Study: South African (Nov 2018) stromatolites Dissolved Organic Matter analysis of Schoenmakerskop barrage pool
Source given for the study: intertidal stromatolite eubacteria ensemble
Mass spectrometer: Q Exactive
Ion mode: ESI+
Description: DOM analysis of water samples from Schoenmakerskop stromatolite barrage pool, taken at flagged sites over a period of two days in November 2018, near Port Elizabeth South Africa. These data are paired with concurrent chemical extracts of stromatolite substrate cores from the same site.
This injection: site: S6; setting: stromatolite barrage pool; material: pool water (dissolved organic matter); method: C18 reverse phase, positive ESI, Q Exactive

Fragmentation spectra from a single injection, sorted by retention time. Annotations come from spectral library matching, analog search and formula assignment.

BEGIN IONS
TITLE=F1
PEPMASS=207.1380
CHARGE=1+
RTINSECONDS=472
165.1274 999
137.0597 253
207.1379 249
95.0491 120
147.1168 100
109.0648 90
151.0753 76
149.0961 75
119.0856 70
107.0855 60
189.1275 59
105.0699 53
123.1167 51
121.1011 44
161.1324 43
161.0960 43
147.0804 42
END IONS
Composition C13H19O2+; not identified further. Estimated probability 1.00.
Fragment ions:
207.1379 = precursor
189.1275 = C13H17O+
165.1274 = C11H17O+
161.1324 = C12H17+
161.0960 = C11H13O+
151.0753 = C9H11O2+
149.0961 = C10H13O+
147.1168 = C11H15+
147.0804 = C10H11O+
137.0597 = C8H9O2+
123.1167 = C9H15+
119.0856 = C9H11+
109.0648 = C7H9O+
107.0855 = C8H11+
105.0699 = C8H9+
95.0491 = C6H7O+

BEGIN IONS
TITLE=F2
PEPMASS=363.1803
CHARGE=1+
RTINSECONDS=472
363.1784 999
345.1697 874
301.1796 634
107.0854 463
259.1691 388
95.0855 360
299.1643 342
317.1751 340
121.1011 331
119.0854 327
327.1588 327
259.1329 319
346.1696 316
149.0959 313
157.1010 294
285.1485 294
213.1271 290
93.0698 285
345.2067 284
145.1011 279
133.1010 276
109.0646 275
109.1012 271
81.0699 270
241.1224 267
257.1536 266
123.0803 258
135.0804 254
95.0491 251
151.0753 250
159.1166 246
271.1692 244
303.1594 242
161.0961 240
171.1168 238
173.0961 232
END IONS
Composition C20H27O6+; not identified further. Estimated probability 0.99.
Fragment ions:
363.1784 = precursor
345.1697 = C20H25O5+
327.1588 = C20H23O4+
317.1751 = C19H25O4+
303.1594 = C18H23O4+
301.1796 = C19H25O3+
299.1643 = C19H23O3+
285.1485 = C18H21O3+
271.1692 = C18H23O2+
259.1691 = C17H23O2+
259.1329 = C16H19O3+
257.1536 = C17H21O2+
241.1224 = C16H17O2+
213.1271 = C15H17O+
173.0961 = C12H13O+
171.1168 = C13H15+
161.0961 = C11H13O+
159.1166 = C12H15+
157.1010 = C12H13+
151.0753 = C9H11O2+
149.0959 = C10H13O+
145.1011 = C11H13+
119.0854 = C9H11+
109.1012 = C8H13+
109.0646 = C7H9O+
107.0854 = C8H11+
95.0855 = C7H11+
95.0491 = C6H7O+
93.0698 = C7H9+
81.0699 = C6H9+

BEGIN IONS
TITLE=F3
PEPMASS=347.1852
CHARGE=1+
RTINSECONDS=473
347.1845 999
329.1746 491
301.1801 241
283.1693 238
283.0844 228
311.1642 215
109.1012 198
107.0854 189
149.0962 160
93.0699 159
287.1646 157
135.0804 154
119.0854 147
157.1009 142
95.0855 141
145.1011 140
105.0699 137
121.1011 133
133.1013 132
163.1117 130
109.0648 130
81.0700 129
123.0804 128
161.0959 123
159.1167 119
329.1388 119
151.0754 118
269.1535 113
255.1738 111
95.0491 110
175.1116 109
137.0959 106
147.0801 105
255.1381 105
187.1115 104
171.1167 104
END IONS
Composition C20H27O5+; not identified further. Estimated probability 0.99.
Fragment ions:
347.1845 = precursor
329.1746 = C20H25O4+
311.1642 = C20H23O3+
301.1801 = C19H25O3+
287.1646 = C18H23O3+
283.1693 = C19H23O2+
269.1535 = C18H21O2+
255.1738 = C18H23O+
255.1381 = C17H19O2+
187.1115 = C13H15O+
175.1116 = C12H15O+
171.1167 = C13H15+
163.1117 = C11H15O+
161.0959 = C11H13O+
159.1167 = C12H15+
157.1009 = C12H13+
151.0754 = C9H11O2+
149.0962 = C10H13O+
147.0801 = C10H11O+
145.1011 = C11H13+
137.0959 = C9H13O+
119.0854 = C9H11+
109.1012 = C8H13+
109.0648 = C7H9O+
107.0854 = C8H11+
105.0699 = C8H9+
95.0855 = C7H11+
95.0491 = C6H7O+
93.0699 = C7H9+
81.0700 = C6H9+

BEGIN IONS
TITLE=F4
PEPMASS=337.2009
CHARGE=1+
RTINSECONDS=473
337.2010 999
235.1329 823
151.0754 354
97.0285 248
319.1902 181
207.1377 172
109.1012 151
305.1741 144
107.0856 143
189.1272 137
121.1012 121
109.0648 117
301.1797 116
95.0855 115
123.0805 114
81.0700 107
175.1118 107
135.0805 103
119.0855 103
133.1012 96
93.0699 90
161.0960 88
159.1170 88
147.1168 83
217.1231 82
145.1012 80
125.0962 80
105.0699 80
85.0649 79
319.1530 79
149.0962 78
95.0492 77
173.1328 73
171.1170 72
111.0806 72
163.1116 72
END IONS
Composition C19H29O5+; not identified further. Estimated probability 1.00.
Fragment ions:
337.2010 = precursor
319.1902 = C19H27O4+
305.1741 = C18H25O4+
301.1797 = C19H25O3+
235.1329 = C14H19O3+
217.1231 = C14H17O2+
207.1377 = C13H19O2+
189.1272 = C13H17O+
175.1118 = C12H15O+
173.1328 = C13H17+
171.1170 = C13H15+
163.1116 = C11H15O+
161.0960 = C11H13O+
159.1170 = C12H15+
151.0754 = C9H11O2+
149.0962 = C10H13O+
147.1168 = C11H15+
145.1012 = C11H13+
125.0962 = C8H13O+
119.0855 = C9H11+
111.0806 = C7H11O+
109.1012 = C8H13+
109.0648 = C7H9O+
107.0856 = C8H11+
105.0699 = C8H9+
97.0285 = C5H5O2+
95.0855 = C7H11+
95.0492 = C6H7O+
93.0699 = C7H9+
85.0649 = C5H9O+
81.0700 = C6H9+

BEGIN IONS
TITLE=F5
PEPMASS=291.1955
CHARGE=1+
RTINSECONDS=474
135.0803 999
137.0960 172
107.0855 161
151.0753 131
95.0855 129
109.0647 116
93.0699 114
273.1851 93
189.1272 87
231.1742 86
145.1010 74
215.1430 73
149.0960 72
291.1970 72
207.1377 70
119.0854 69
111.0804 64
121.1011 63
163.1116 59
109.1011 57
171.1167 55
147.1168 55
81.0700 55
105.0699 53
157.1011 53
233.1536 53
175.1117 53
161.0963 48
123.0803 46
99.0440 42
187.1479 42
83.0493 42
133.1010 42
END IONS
Ion C18H27O3+, likely [M+H]+ of C18H26O3; structure open. Estimated probability 0.75.
Fragment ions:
291.1970 = precursor
273.1851 = C18H25O2+
233.1536 = C15H21O2+
231.1742 = C16H23O+
215.1430 = C15H19O+
207.1377 = C13H19O2+
189.1272 = C13H17O+
187.1479 = C14H19+
175.1117 = C12H15O+
171.1167 = C13H15+
163.1116 = C11H15O+
161.0963 = C11H13O+
157.1011 = C12H13+
151.0753 = C9H11O2+
149.0960 = C10H13O+
147.1168 = C11H15+
145.1010 = C11H13+
137.0960 = C9H13O+
119.0854 = C9H11+
111.0804 = C7H11O+
109.1011 = C8H13+
109.0647 = C7H9O+
107.0855 = C8H11+
105.0699 = C8H9+
99.0440 = C5H7O2+
95.0855 = C7H11+
93.0699 = C7H9+
83.0493 = C5H7O+
81.0700 = C6H9+
Chance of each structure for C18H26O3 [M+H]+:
0.09 15,16-bisnor-13-oxo-8(17),11Elabdadien-19-oic acid, C=C1CCC2C(C)(C(=O)O)CCCC2(C)C1C=CC(C)=O
0.04 CC(=O)C=CC=C(C)C=CC12OC1(C)CC(O)CC2(C)C (in silico)
0.87 none of these

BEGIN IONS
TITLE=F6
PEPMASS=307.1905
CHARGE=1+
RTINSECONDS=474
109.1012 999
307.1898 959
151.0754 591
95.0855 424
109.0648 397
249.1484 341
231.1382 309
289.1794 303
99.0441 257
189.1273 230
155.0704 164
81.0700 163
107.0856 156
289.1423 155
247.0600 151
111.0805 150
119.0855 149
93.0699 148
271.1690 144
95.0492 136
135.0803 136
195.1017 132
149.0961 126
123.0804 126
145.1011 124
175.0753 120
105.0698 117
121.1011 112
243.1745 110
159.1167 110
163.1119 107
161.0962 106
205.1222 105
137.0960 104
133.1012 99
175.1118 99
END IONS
Composition C18H27O4+; not identified further. Estimated probability 0.99.
Fragment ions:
307.1898 = precursor
289.1794 = C18H25O3+
271.1690 = C18H23O2+
249.1484 = C15H21O3+
243.1745 = C17H23O+
231.1382 = C15H19O2+
205.1222 = C13H17O2+
195.1017 = C11H15O3+
189.1273 = C13H17O+
175.1118 = C12H15O+
175.0753 = C11H11O2+
163.1119 = C11H15O+
161.0962 = C11H13O+
159.1167 = C12H15+
155.0704 = C8H11O3+
151.0754 = C9H11O2+
149.0961 = C10H13O+
145.1011 = C11H13+
137.0960 = C9H13O+
119.0855 = C9H11+
111.0805 = C7H11O+
109.1012 = C8H13+
109.0648 = C7H9O+
107.0856 = C8H11+
105.0698 = C8H9+
99.0441 = C5H7O2+
95.0855 = C7H11+
95.0492 = C6H7O+
93.0699 = C7H9+
81.0700 = C6H9+

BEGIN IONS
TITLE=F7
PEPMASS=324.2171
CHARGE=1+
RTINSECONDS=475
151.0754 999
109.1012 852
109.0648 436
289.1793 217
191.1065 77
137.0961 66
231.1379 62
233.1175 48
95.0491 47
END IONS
Composition C18H30NO4+; not identified further. Estimated probability 1.00.
Fragment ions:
289.1793 = C18H25O3+
231.1379 = C15H19O2+
191.1065 = C12H15O2+
151.0754 = C9H11O2+
137.0961 = C9H13O+
109.1012 = C8H13+
109.0648 = C7H9O+
95.0491 = C6H7O+

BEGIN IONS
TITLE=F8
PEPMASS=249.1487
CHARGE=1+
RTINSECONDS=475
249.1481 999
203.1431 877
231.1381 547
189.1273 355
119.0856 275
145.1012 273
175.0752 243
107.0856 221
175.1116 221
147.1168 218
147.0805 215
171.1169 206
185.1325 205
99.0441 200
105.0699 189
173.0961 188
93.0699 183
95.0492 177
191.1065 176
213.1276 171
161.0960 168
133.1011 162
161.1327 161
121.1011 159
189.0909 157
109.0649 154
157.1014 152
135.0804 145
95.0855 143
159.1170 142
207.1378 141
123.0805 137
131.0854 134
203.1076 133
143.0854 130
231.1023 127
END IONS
Composition C15H21O3+; not identified further. Likely class: Prenol lipids. Estimated probability 1.00.
Fragment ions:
249.1481 = precursor
231.1381 = C15H19O2+
213.1276 = C15H17O+
207.1378 = C13H19O2+
203.1431 = C14H19O+
203.1076 = C13H15O2+
191.1065 = C12H15O2+
189.1273 = C13H17O+
189.0909 = C12H13O2+
185.1325 = C14H17+
175.1116 = C12H15O+
175.0752 = C11H11O2+
173.0961 = C12H13O+
171.1169 = C13H15+
161.1327 = C12H17+
161.0960 = C11H13O+
159.1170 = C12H15+
157.1014 = C12H13+
147.1168 = C11H15+
147.0805 = C10H11O+
145.1012 = C11H13+
143.0854 = C11H11+
131.0854 = C10H11+
119.0856 = C9H11+
109.0649 = C7H9O+
107.0856 = C8H11+
105.0699 = C8H9+
99.0441 = C5H7O2+
95.0855 = C7H11+
95.0492 = C6H7O+
93.0699 = C7H9+

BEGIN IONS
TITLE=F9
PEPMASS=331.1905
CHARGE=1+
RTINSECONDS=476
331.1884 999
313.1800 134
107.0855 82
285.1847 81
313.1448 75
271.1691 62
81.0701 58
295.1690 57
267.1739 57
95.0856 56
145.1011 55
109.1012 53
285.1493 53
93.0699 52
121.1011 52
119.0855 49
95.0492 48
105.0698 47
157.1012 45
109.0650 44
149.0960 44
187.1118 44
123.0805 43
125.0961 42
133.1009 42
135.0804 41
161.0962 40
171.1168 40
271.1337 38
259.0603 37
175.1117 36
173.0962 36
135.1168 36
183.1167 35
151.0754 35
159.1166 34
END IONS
Composition C20H27O4+; not identified further. Estimated probability 1.00.
Fragment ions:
331.1884 = precursor
313.1800 = C20H25O3+
295.1690 = C20H23O2+
285.1847 = C19H25O2+
285.1493 = C18H21O3+
271.1691 = C18H23O2+
271.1337 = C17H19O3+
267.1739 = C19H23O+
187.1118 = C13H15O+
183.1167 = C14H15+
175.1117 = C12H15O+
173.0962 = C12H13O+
171.1168 = C13H15+
161.0962 = C11H13O+
159.1166 = C12H15+
157.1012 = C12H13+
151.0754 = C9H11O2+
149.0960 = C10H13O+
145.1011 = C11H13+
135.1168 = C10H15+
125.0961 = C8H13O+
119.0855 = C9H11+
109.1012 = C8H13+
109.0650 = C7H9O+
107.0855 = C8H11+
105.0698 = C8H9+
95.0856 = C7H11+
95.0492 = C6H7O+
93.0699 = C7H9+
81.0701 = C6H9+

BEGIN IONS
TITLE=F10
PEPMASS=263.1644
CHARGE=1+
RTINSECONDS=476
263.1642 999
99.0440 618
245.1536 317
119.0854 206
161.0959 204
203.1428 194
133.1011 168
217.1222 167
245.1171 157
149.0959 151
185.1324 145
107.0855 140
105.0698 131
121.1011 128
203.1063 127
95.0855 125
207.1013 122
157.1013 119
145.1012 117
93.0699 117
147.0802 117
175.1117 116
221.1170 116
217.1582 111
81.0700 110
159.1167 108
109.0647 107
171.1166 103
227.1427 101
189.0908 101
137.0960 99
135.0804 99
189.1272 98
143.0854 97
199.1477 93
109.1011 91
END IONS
Composition C16H23O3+; not identified further. Estimated probability 1.00.
Fragment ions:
263.1642 = precursor
245.1536 = C16H21O2+
227.1427 = C16H19O+
221.1170 = C13H17O3+
217.1582 = C15H21O+
217.1222 = C14H17O2+
207.1013 = C12H15O3+
203.1428 = C14H19O+
203.1063 = C13H15O2+
199.1477 = C15H19+
189.1272 = C13H17O+
189.0908 = C12H13O2+
185.1324 = C14H17+
175.1117 = C12H15O+
171.1166 = C13H15+
161.0959 = C11H13O+
159.1167 = C12H15+
157.1013 = C12H13+
149.0959 = C10H13O+
147.0802 = C10H11O+
145.1012 = C11H13+
143.0854 = C11H11+
137.0960 = C9H13O+
119.0854 = C9H11+
109.1011 = C8H13+
109.0647 = C7H9O+
107.0855 = C8H11+
105.0698 = C8H9+
99.0440 = C5H7O2+
95.0855 = C7H11+
93.0699 = C7H9+
81.0700 = C6H9+

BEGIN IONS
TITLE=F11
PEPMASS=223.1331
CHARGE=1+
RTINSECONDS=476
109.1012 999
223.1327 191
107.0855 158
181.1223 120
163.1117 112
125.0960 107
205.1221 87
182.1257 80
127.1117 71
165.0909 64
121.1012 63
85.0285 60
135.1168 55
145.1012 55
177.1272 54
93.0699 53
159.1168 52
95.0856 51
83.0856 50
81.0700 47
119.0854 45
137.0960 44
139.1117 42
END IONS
Composition C13H19O3+; not identified further. Estimated probability 1.00.
Fragment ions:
223.1327 = precursor
205.1221 = C13H17O2+
181.1223 = C11H17O2+
177.1272 = C12H17O+
165.0909 = C10H13O2+
163.1117 = C11H15O+
159.1168 = C12H15+
145.1012 = C11H13+
139.1117 = C9H15O+
137.0960 = C9H13O+
135.1168 = C10H15+
127.1117 = C8H15O+
125.0960 = C8H13O+
119.0854 = C9H11+
109.1012 = C8H13+
107.0855 = C8H11+
95.0856 = C7H11+
93.0699 = C7H9+
85.0285 = C4H5O2+
83.0856 = C6H11+
81.0700 = C6H9+

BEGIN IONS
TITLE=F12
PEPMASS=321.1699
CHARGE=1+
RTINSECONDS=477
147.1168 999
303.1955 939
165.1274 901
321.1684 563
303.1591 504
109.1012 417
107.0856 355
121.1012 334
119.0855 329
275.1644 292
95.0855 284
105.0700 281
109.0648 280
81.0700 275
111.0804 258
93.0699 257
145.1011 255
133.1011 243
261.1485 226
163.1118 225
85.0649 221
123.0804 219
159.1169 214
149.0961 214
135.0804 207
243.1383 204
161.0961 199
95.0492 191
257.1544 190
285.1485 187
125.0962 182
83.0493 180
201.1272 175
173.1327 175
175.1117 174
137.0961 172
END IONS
Composition C18H25O5+; not identified further. Estimated probability 0.99.
Fragment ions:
321.1684 = precursor
303.1591 = C18H23O4+
285.1485 = C18H21O3+
275.1644 = C17H23O3+
261.1485 = C16H21O3+
257.1544 = C17H21O2+
243.1383 = C16H19O2+
201.1272 = C14H17O+
175.1117 = C12H15O+
173.1327 = C13H17+
165.1274 = C11H17O+
163.1118 = C11H15O+
161.0961 = C11H13O+
159.1169 = C12H15+
149.0961 = C10H13O+
147.1168 = C11H15+
145.1011 = C11H13+
137.0961 = C9H13O+
125.0962 = C8H13O+
119.0855 = C9H11+
111.0804 = C7H11O+
109.1012 = C8H13+
109.0648 = C7H9O+
107.0856 = C8H11+
105.0700 = C8H9+
95.0855 = C7H11+
95.0492 = C6H7O+
93.0699 = C7H9+
85.0649 = C5H9O+
83.0493 = C5H7O+
81.0700 = C6H9+

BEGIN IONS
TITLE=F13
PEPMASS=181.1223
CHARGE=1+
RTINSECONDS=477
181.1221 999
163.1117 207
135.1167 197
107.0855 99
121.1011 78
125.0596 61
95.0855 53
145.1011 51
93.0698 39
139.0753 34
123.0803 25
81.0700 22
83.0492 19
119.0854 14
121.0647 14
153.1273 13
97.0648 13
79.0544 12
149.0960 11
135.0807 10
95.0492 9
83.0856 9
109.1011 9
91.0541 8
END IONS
[M+H]+, C11H16O2, CC1(C)CCCC2(C)OC(=O)C=C12, Dihydroactinidiolide [level 2].
Fragment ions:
181.1221 = precursor
163.1117 = C11H15O+
153.1273 = C10H17O+
145.1011 = C11H13+
139.0753 = C8H11O2+
135.1167 = C10H15+
125.0596 = C7H9O2+
121.0647 = C8H9O+
119.0854 = C9H11+
109.1011 = C8H13+
107.0855 = C8H11+
97.0648 = C6H9O+
95.0855 = C7H11+
93.0698 = C7H9+
91.0541 = C7H7+
83.0856 = C6H11+
81.0700 = C6H9+
79.0544 = C6H7+

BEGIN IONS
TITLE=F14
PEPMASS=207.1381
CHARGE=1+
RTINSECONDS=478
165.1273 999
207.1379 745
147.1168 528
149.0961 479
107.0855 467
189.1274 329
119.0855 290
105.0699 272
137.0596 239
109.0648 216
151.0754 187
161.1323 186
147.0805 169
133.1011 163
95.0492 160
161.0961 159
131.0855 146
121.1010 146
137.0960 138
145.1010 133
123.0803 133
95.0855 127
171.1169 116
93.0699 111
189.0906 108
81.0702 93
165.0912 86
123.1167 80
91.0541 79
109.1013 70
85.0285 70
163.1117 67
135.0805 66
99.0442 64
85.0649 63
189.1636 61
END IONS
Composition C13H19O2+; not identified further. Estimated probability 1.00.
Fragment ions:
207.1379 = precursor
189.1274 = C13H17O+
171.1169 = C13H15+
165.1273 = C11H17O+
165.0912 = C10H13O2+
163.1117 = C11H15O+
161.1323 = C12H17+
161.0961 = C11H13O+
151.0754 = C9H11O2+
149.0961 = C10H13O+
147.1168 = C11H15+
147.0805 = C10H11O+
145.1010 = C11H13+
137.0960 = C9H13O+
137.0596 = C8H9O2+
131.0855 = C10H11+
123.1167 = C9H15+
119.0855 = C9H11+
109.1013 = C8H13+
109.0648 = C7H9O+
107.0855 = C8H11+
105.0699 = C8H9+
99.0442 = C5H7O2+
95.0855 = C7H11+
95.0492 = C6H7O+
93.0699 = C7H9+
91.0541 = C7H7+
85.0649 = C5H9O+
85.0285 = C4H5O2+
81.0702 = C6H9+

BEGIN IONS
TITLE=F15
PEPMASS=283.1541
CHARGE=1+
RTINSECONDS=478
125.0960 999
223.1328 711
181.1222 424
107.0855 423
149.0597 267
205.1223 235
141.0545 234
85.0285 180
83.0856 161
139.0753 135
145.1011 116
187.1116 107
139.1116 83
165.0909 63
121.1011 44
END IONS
Composition C15H23O5+; not identified further. Estimated probability 1.00.
Fragment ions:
223.1328 = C13H19O3+
205.1223 = C13H17O2+
187.1116 = C13H15O+
181.1222 = C11H17O2+
165.0909 = C10H13O2+
149.0597 = C9H9O2+
145.1011 = C11H13+
141.0545 = C7H9O3+
139.1116 = C9H15O+
139.0753 = C8H11O2+
125.0960 = C8H13O+
107.0855 = C8H11+
85.0285 = C4H5O2+
83.0856 = C6H11+

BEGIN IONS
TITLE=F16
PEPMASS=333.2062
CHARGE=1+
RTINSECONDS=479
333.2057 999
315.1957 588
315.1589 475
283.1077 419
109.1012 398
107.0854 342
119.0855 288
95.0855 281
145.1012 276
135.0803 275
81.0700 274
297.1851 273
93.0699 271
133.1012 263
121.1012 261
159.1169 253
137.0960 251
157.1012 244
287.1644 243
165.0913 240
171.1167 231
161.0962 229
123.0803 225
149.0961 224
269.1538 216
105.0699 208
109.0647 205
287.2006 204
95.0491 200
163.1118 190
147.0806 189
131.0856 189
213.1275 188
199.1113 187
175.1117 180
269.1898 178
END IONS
Composition C20H29O4+; not identified further. Estimated probability 1.00.
Fragment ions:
333.2057 = precursor
315.1957 = C20H27O3+
297.1851 = C20H25O2+
287.2006 = C19H27O2+
287.1644 = C18H23O3+
269.1898 = C19H25O+
269.1538 = C18H21O2+
213.1275 = C15H17O+
199.1113 = C14H15O+
175.1117 = C12H15O+
171.1167 = C13H15+
165.0913 = C10H13O2+
163.1118 = C11H15O+
161.0962 = C11H13O+
159.1169 = C12H15+
157.1012 = C12H13+
149.0961 = C10H13O+
147.0806 = C10H11O+
145.1012 = C11H13+
137.0960 = C9H13O+
131.0856 = C10H11+
119.0855 = C9H11+
109.1012 = C8H13+
109.0647 = C7H9O+
107.0854 = C8H11+
105.0699 = C8H9+
95.0855 = C7H11+
95.0491 = C6H7O+
93.0699 = C7H9+
81.0700 = C6H9+

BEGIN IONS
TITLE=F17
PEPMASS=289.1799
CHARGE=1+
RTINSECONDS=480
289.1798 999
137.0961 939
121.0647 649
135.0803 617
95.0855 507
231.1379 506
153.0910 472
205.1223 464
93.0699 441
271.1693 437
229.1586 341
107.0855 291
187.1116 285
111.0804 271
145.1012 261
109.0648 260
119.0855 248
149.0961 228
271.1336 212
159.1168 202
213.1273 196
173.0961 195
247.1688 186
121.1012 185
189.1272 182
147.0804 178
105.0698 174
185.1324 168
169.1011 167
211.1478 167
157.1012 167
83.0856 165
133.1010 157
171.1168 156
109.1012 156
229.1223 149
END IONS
Composition C18H25O3+; not identified further. Estimated probability 1.00.
Fragment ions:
289.1798 = precursor
271.1693 = C18H23O2+
247.1688 = C16H23O2+
231.1379 = C15H19O2+
229.1586 = C16H21O+
229.1223 = C15H17O2+
213.1273 = C15H17O+
211.1478 = C16H19+
205.1223 = C13H17O2+
189.1272 = C13H17O+
187.1116 = C13H15O+
185.1324 = C14H17+
173.0961 = C12H13O+
171.1168 = C13H15+
169.1011 = C13H13+
159.1168 = C12H15+
157.1012 = C12H13+
153.0910 = C9H13O2+
149.0961 = C10H13O+
147.0804 = C10H11O+
145.1012 = C11H13+
137.0961 = C9H13O+
121.0647 = C8H9O+
119.0855 = C9H11+
111.0804 = C7H11O+
109.1012 = C8H13+
109.0648 = C7H9O+
107.0855 = C8H11+
105.0698 = C8H9+
95.0855 = C7H11+
93.0699 = C7H9+
83.0856 = C6H11+

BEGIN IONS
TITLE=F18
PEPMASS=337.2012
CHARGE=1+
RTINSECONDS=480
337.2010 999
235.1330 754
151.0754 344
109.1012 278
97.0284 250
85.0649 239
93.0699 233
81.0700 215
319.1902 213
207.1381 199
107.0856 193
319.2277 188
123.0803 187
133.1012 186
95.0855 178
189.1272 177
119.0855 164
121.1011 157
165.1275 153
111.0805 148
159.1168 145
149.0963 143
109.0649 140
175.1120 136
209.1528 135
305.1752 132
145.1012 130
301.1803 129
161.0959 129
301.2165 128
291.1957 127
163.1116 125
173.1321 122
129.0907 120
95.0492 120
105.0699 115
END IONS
Composition C19H29O5+; not identified further. Estimated probability 1.00.
Fragment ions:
337.2010 = precursor
319.1902 = C19H27O4+
305.1752 = C18H25O4+
301.1803 = C19H25O3+
291.1957 = C18H27O3+
235.1330 = C14H19O3+
209.1528 = C13H21O2+
207.1381 = C13H19O2+
189.1272 = C13H17O+
175.1120 = C12H15O+
173.1321 = C13H17+
165.1275 = C11H17O+
163.1116 = C11H15O+
161.0959 = C11H13O+
159.1168 = C12H15+
151.0754 = C9H11O2+
149.0963 = C10H13O+
145.1012 = C11H13+
129.0907 = C7H13O2+
119.0855 = C9H11+
111.0805 = C7H11O+
109.1012 = C8H13+
109.0649 = C7H9O+
107.0856 = C8H11+
105.0699 = C8H9+
97.0284 = C5H5O2+
95.0855 = C7H11+
95.0492 = C6H7O+
93.0699 = C7H9+
85.0649 = C5H9O+
81.0700 = C6H9+
